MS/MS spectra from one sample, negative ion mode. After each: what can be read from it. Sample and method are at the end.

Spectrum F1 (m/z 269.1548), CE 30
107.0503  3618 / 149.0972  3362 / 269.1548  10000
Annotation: Likely formula C18H22O2 ([M-H]-, ion C18H21O2-). Retention 337 s.
Peaks: 269.1548: C18H21O2- precursor; 149.0972: C10H13O-; 107.0503: C7H7O-

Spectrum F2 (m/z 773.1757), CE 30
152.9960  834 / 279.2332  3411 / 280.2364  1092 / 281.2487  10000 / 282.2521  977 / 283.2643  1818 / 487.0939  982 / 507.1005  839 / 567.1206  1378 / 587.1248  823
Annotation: Not annotated. Retention 338 s.

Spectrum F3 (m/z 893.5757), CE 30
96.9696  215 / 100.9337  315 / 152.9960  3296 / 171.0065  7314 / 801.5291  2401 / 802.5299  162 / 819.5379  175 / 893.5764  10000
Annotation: Unknown. Retention 339 s.

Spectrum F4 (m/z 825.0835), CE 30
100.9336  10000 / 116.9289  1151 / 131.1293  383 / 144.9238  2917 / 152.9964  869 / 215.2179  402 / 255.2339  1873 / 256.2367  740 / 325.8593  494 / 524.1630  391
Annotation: Unknown. Retention 340 s.

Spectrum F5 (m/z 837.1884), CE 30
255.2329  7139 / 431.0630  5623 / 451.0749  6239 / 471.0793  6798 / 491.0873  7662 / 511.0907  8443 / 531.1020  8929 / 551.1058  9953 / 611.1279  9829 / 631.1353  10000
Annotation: No confident match or formula. Retention 340 s.

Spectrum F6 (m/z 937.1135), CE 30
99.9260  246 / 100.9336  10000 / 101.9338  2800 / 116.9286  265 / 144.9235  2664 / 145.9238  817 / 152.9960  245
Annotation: No confident match or formula. Retention 341 s.

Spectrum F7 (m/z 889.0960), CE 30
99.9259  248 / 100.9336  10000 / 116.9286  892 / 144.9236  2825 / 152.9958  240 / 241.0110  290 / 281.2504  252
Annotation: Unknown. Retention 342 s.

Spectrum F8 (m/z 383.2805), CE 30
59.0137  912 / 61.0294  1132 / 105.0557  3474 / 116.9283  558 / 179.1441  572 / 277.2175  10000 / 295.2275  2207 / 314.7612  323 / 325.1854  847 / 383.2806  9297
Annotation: Ion formula C22H39O5-; adduct and structure open. Retention 345 s.
Peaks: 383.2806: C22H39O5- precursor; 295.2275: C18H31O3- loss of C4H8O2; 277.2175: C18H29O2-; 179.1441: C12H19O-; 105.0557: C4H9O3-; 61.0294: C2H5O2-; 59.0137: C2H3O2-

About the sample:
Source: Lacticaseibacillus casei
Acquired on: Thermo Orbitrap Exploris 120
Preparation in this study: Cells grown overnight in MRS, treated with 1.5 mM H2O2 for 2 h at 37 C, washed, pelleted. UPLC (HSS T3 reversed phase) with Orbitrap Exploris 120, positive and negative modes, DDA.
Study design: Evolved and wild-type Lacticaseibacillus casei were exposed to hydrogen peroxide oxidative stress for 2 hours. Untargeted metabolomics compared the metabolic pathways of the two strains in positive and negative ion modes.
This injection: genotype: evolved strain; treatment: hydrogen peroxide oxidative stress; time: 2 hours; dose: 1.5 mM; material: bacterial cells; method: negative ion mode, reversed phase; medium: MRS
Data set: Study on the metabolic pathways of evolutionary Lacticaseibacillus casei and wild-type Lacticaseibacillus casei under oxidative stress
